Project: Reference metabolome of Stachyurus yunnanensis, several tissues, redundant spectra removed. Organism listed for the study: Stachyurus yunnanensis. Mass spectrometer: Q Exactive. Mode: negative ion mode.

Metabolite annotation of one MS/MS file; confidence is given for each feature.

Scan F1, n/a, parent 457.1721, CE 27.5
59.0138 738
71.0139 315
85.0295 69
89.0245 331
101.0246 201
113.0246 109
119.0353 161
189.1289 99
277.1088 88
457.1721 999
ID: Ion C21H29O11-, likely [M-H]- of C21H30O11; structure open. Estimated probability 0.98.
Peaks: 59.0138: C2H3O2- | 71.0139: C3H3O2- | 85.0295: C4H5O2- | 89.0245: C3H5O3- | 101.0246: C4H5O3- | 113.0246: C5H5O3- | 119.0353: C4H7O4- | 189.1289: C13H17O- | 277.1088: C15H17O5- loss of C6H12O6 | 457.1721: C21H29O11- precursor

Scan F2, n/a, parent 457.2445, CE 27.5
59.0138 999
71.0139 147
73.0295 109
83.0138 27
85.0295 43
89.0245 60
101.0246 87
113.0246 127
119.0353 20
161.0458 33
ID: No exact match. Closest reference: a known compound, CC1=CC2C(CC1OC1OC(CO)C(O)C(O)C1O)C(C)CC(=O)C2C(C)C ([M+HCOO]- 443.2287), shifted by +14.0157 (+CH2). So [M+HCOO]- of C22H36O7. Most simply one more CH2 (methylated form or homolog), position undetermined.
Peaks: 59.0138: C2H3O2- | 71.0139: C3H3O2- | 73.0295: C3H5O2- | 85.0295: C4H5O2- | 89.0245: C3H5O3- | 101.0246: C4H5O3- | 113.0246: C5H5O3- | 161.0458: C6H9O5-

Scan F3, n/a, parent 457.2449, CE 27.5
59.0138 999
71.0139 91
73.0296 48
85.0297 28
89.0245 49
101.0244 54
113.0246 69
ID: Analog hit: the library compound | CC1=CC2C(CC1OC1OC(CO)C(O)C(O)C1O)C(C)CC(=O)C2C(C)C | [M+HCOO]- | delta +14.0157 | +CH2. Formula C22H36O7, [M+HCOO]-. Probably one more CH2 (methylated form or homolog); the site is not known.
Peaks: 59.0138: C2H3O2- | 71.0139: C3H3O2- | 73.0296: C3H5O2- | 85.0297: C4H5O2- | 89.0245: C3H5O3- | 101.0244: C4H5O3- | 113.0246: C5H5O3-

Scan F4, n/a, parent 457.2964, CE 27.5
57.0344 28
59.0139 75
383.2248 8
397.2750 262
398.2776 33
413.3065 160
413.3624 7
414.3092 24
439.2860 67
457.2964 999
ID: The ion is C28H41O5-. Estimated probability 1.00.
Peaks: 57.0344: C3H5O- | 59.0139: C2H3O2- | 397.2750: C26H37O3- loss of C2H4O2 | 413.3065: C27H41O3- loss of CO2 | 439.2860: C28H39O4- loss of H2O | 457.2964: C28H41O5- precursor

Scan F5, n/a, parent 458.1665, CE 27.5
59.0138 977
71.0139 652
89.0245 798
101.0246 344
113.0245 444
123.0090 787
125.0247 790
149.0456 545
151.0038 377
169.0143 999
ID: Not annotated.

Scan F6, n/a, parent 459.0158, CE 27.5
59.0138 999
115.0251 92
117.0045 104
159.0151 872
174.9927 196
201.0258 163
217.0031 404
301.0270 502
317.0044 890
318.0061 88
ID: Not annotated.

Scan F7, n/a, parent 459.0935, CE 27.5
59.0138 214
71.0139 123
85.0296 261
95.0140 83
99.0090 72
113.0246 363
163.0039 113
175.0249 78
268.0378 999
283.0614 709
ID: Ion C22H19O11-, likely [M-H]- of C22H20O11; structure open. Class: Flavonoids. Estimated probability 0.99.
Possible structures for C22H20O11 [M-H]- (probability): 0.20 Wogonoside, COc1c(OC2OC(C(=O)O)C(O)C(O)C2O)cc(O)c2c(=O)cc(-c3ccccc3)oc12 | 0.09 Oroxyloside, COc1c(OC2OC(C(=O)O)C(O)C(O)C2O)cc2oc(-c3ccccc3)cc(=O)c2c1O | 0.04 COc1c(O)c(OC2OC(C(=O)O)C(O)C(O)C2O)cc2oc(-c3ccccc3)cc(=O)c12 | 0.67 none of these
Peaks: 59.0138: C2H3O2- | 71.0139: C3H3O2- | 85.0296: C4H5O2- | 95.0140: C5H3O2- | 99.0090: C4H3O3- | 113.0246: C5H5O3- | 175.0249: C6H7O6- | 268.0378: C15H8O5-• | 283.0614: C16H11O5- loss of C6H8O6

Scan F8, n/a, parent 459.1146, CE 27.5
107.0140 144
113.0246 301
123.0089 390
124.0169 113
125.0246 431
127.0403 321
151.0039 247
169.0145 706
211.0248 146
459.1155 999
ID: Ion C19H23O13-, likely [M-H]- of C19H24O13; structure open. Estimated probability 0.98.
Peaks: 113.0246: C5H5O3- | 124.0169: C6H4O3-• | 125.0246: C6H5O3- | 127.0403: C6H7O3- | 169.0145: C7H5O5- | 211.0248: C9H7O6- | 459.1155: C19H23O13- precursor

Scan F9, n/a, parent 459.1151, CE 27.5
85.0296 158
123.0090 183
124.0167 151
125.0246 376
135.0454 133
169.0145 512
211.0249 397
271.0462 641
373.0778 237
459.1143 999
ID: Ion C19H23O13-, likely [M-H]- of C19H24O13; structure open. Estimated probability 0.98.
Peaks: 85.0296: C4H5O2- | 124.0167: C6H4O3-• | 125.0246: C6H5O3- | 135.0454: C8H7O2- | 169.0145: C7H5O5- | 211.0249: C9H7O6- | 271.0462: C11H11O8- loss of C8H12O5 | 373.0778: C15H17O11- loss of C4H6O2 | 459.1143: C19H23O13- precursor

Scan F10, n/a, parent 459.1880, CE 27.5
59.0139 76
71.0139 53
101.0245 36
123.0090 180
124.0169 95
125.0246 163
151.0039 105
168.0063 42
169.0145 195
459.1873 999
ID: Ion C21H31O11-, likely [M-H]- of C21H32O11; structure open. Estimated probability 0.99.
Peaks: 59.0139: C2H3O2- | 71.0139: C3H3O2- | 101.0245: C4H5O3- | 124.0169: C6H4O3-• | 125.0246: C6H5O3- | 168.0063: C7H4O5-• | 169.0145: C7H5O5- | 459.1873: C21H31O11- precursor

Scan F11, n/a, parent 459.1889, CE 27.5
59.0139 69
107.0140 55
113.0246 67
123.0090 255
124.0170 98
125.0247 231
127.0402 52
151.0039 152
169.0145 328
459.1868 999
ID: Ion C21H31O11-, likely [M-H]- of C21H32O11; structure open. Estimated probability 0.99.
Peaks: 59.0139: C2H3O2- | 113.0246: C5H5O3- | 124.0170: C6H4O3-• | 125.0247: C6H5O3- | 127.0402: C6H7O3- | 169.0145: C7H5O5- | 459.1868: C21H31O11- precursor

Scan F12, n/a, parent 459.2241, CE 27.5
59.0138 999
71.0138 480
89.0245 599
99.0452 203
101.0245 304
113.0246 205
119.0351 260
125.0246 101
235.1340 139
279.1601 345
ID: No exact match. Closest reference: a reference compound, CC(C=CC1(O)C2(C)COC1(C)CC(OC1OC(CO)C(O)C(O)C1O)C2)=CC(=O)O ([M-H]- 443.1923), shifted by +16.0313 (+CH4). So [M-H]- of C22H36O10. The scaffold is a hypothesis.
Peaks: 59.0138: C2H3O2- | 71.0138: C3H3O2- | 89.0245: C3H5O3- | 99.0452: C5H7O2- | 101.0245: C4H5O3- | 113.0246: C5H5O3- | 119.0351: C4H7O4- | 125.0246: C6H5O3- | 279.1601: C16H23O4- loss of C6H12O6

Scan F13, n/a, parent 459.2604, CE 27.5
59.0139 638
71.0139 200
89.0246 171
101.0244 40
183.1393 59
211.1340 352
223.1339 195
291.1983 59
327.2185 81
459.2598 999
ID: Ion formula probably C23H39O9-. Estimated probability 0.84.
Peaks: 59.0139: C2H3O2- | 71.0139: C3H3O2- | 89.0246: C3H5O3- | 101.0244: C4H5O3- | 183.1393: C11H19O2- | 211.1340: C12H19O3- | 223.1339: C13H19O3- | 327.2185: C18H31O5- loss of C5H8O4 | 459.2598: C23H39O9- precursor

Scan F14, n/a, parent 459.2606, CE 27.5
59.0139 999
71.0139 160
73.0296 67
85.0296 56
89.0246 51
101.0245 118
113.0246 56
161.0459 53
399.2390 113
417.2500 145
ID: The ion is C23H39O9-. Estimated probability 0.93.
Peaks: 59.0139: C2H3O2- | 71.0139: C3H3O2- | 73.0296: C3H5O2- | 85.0296: C4H5O2- | 89.0246: C3H5O3- | 101.0245: C4H5O3- | 113.0246: C5H5O3- | 161.0459: C6H9O5- | 399.2390: C21H35O7- loss of C2H4O2 | 417.2500: C21H37O8- loss of C2H2O

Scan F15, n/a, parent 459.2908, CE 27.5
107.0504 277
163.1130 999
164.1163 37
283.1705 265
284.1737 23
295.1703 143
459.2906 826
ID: Ion C31H39O3-, likely [M-H]- of C31H40O3; structure open. Class: Benzene and substituted derivatives. Estimated probability 1.00.
Possible structures for C31H40O3 [M-H]- (probability): 0.48 Cc1cc(Cc2cc(C)cc(C(C)(C)C)c2O)c(O)c(Cc2cc(C)cc(C(C)(C)C)c2O)c1 | 0.05 CCCCc1cc(C)cc(Cc2cc(C)cc(Cc3cc(C)cc(CCCC)c3O)c2O)c1O | 0.47 none of these
Peaks: 107.0504: C7H7O- | 163.1130: C11H15O- | 283.1705: C19H23O2- loss of C12H16O | 295.1703: C20H23O2- loss of C11H16O | 459.2906: C31H39O3- precursor

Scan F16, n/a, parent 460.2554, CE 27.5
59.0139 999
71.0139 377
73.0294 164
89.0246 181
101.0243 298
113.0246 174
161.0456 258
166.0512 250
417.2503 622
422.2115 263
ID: The ion is C22H38NO9-. Estimated probability 0.97.
Peaks: 59.0139: C2H3O2- | 71.0139: C3H3O2- | 73.0294: C3H5O2- | 89.0246: C3H5O3- | 101.0243: C4H5O3- | 113.0246: C5H5O3- | 161.0456: C6H9O5- | 166.0512: C8H8NO3- | 417.2503: C21H37O8- loss of HNCO

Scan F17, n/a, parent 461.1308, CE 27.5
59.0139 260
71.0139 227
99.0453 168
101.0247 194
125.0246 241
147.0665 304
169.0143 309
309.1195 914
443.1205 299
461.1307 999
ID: Ion C19H25O13-, likely [M-H]- of C19H26O13; structure open. Estimated probability 0.94.
Peaks: 59.0139: C2H3O2- | 71.0139: C3H3O2- | 99.0453: C5H7O2- | 101.0247: C4H5O3- | 125.0246: C6H5O3- | 147.0665: C6H11O4- | 169.0143: C7H5O5- | 309.1195: C12H21O9- loss of C7H4O4 | 443.1205: C19H23O12- loss of H2O | 461.1307: C19H25O13- precursor

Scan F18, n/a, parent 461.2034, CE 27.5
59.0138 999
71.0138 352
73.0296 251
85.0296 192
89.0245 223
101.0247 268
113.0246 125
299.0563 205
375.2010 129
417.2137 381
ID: The ion is C21H33O11-. Estimated probability 1.00.
Peaks: 59.0138: C2H3O2- | 71.0138: C3H3O2- | 73.0296: C3H5O2- | 85.0296: C4H5O2- | 89.0245: C3H5O3- | 101.0247: C4H5O3- | 113.0246: C5H5O3- | 417.2137: C20H33O9- loss of CO2

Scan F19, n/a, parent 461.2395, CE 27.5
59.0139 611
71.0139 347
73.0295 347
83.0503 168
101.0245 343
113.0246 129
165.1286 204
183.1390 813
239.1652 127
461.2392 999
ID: The ion is C22H37O10-. Estimated probability 0.99.
Peaks: 59.0139: C2H3O2- | 71.0139: C3H3O2- | 73.0295: C3H5O2- | 83.0503: C5H7O- | 101.0245: C4H5O3- | 113.0246: C5H5O3- | 165.1286: C11H17O- | 183.1390: C11H19O2- | 239.1652: C14H23O3- | 461.2392: C22H37O10- precursor

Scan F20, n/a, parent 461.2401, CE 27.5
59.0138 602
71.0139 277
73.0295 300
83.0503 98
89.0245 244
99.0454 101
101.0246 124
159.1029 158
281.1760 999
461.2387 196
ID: Ion C22H37O10-, likely [M-H]- of C22H38O10; structure open. Estimated probability 0.94.
Peaks: 59.0138: C2H3O2- | 71.0139: C3H3O2- | 73.0295: C3H5O2- | 83.0503: C5H7O- | 89.0245: C3H5O3- | 99.0454: C5H7O2- | 101.0246: C4H5O3- | 159.1029: C8H15O3- | 281.1760: C16H25O4- loss of C6H12O6 | 461.2387: C22H37O10- precursor

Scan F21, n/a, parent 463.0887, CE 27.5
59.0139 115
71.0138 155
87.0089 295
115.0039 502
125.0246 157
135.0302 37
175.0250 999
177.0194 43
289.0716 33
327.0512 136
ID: Ion C21H19O12-, likely [M-H]- of C21H20O12; structure open. Estimated probability 0.96.
Peaks: 59.0139: C2H3O2- | 71.0138: C3H3O2- | 87.0089: C3H3O3- | 115.0039: C4H3O4- | 125.0246: C6H5O3- | 175.0250: C6H7O6- | 177.0194: C9H5O4- | 327.0512: C17H11O7- loss of C4H8O5

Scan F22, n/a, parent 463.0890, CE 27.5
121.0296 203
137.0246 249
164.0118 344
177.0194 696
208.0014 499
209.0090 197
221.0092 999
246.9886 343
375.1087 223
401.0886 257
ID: Ion C21H19O12-, likely [M-H]- of C21H20O12; structure open. Estimated probability 0.92.
Peaks: 121.0296: C7H5O2- | 137.0246: C7H5O3- | 177.0194: C9H5O4- | 209.0090: C9H5O6- | 375.1087: C19H19O8- loss of C2O4 | 401.0886: C20H17O9- loss of CH2O3

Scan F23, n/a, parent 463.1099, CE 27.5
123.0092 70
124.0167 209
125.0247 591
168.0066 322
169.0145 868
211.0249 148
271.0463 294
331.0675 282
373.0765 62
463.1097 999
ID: Ion C18H23O14-, likely [M-H]- of C18H24O14; structure open. Estimated probability 0.96.
Peaks: 124.0167: C6H4O3-• | 125.0247: C6H5O3- | 168.0066: C7H4O5-• | 169.0145: C7H5O5- | 211.0249: C9H7O6- | 271.0463: C11H11O8- loss of C7H12O6 | 331.0675: C13H15O10- loss of C5H8O4 | 463.1097: C18H23O14- precursor

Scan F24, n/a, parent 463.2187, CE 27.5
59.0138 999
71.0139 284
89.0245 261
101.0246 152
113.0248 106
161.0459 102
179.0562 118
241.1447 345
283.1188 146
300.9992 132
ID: Ion C21H35O11-, likely [M+CH3COO]- of C19H32O9; structure open. Estimated probability 0.80.
Peaks: 59.0138: C2H3O2- | 71.0139: C3H3O2- | 89.0245: C3H5O3- | 101.0246: C4H5O3- | 113.0248: C5H5O3- | 161.0459: C6H9O5- | 179.0562: C6H11O6- | 241.1447: C13H21O4- | 283.1188: C14H19O6- loss of C7H16O5

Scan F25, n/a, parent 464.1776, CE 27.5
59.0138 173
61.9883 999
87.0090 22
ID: Precursor ion composition C19H30NO12-; no structure assigned.
Peaks: 59.0138: C2H3O2-

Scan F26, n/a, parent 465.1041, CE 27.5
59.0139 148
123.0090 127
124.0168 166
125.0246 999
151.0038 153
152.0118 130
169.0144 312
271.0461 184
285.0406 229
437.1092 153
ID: Ion C21H21O12-, likely [M-H]- of C21H22O12; structure open. Estimated probability 0.97.
Peaks: 59.0139: C2H3O2- | 124.0168: C6H4O3-• | 125.0246: C6H5O3- | 152.0118: C7H4O4-• | 169.0144: C7H5O5- | 271.0461: C11H11O8- loss of C10H10O4 | 285.0406: C15H9O6- loss of C6H12O6 | 437.1092: C20H21O11- loss of CO

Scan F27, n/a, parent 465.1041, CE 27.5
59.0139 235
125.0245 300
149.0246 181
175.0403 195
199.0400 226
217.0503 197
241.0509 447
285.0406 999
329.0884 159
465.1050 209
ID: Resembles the [M+HCOO]- spectrum of Cyanidin 3-Galactoside ([O-]c1cc(-c2[o+]c3cc(O)cc(O)c3cc2OC2OC(CO)C(O)C(O)C2O)ccc1O, m/z 493.0988); the precursor differs by -CO. Likely C20H20O10, observed as [M+HCOO]-. Treat the relationship as a lead only.
Peaks: 125.0245: C6H5O3- | 149.0246: C8H5O3- | 175.0403: C10H7O3- | 199.0400: C12H7O3- | 217.0503: C12H9O4- | 241.0509: C14H9O4- | 285.0406: C15H9O6- loss of C6H12O6 | 329.0884: C14H17O9- loss of C7H4O3 | 465.1050: C21H21O12- precursor

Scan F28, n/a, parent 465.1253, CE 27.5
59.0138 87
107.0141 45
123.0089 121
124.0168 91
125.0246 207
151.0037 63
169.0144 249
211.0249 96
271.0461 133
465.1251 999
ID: The ion is C18H25O14-. Estimated probability 1.00.
Peaks: 59.0138: C2H3O2- | 124.0168: C6H4O3-• | 125.0246: C6H5O3- | 169.0144: C7H5O5- | 211.0249: C9H7O6- | 271.0461: C11H11O8- loss of C7H14O6 | 465.1251: C18H25O14- precursor

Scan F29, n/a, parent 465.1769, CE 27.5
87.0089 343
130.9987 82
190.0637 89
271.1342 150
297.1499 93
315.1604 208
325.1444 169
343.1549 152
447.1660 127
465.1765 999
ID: Ion C23H29O10-, likely [M-H]- of C23H30O10; structure open. Estimated probability 0.76.
Peaks: 87.0089: C3H3O3- | 130.9987: C4H3O5- | 190.0637: C11H10O3-• | 271.1342: C17H19O3- loss of C6H10O7 | 297.1499: C19H21O3- loss of C4H8O7 | 315.1604: C19H23O4- loss of C4H6O6 | 325.1444: C20H21O4- loss of C3H8O6 | 343.1549: C20H23O5- loss of C3H6O5 | 447.1660: C23H27O9- loss of H2O | 465.1765: C23H29O10- precursor

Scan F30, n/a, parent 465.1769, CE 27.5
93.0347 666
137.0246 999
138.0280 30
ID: Ion C23H29O10-, likely [M-H]- of C23H30O10; structure open. Estimated probability 0.97.
Peaks: 93.0347: C6H5O- | 137.0246: C7H5O3-
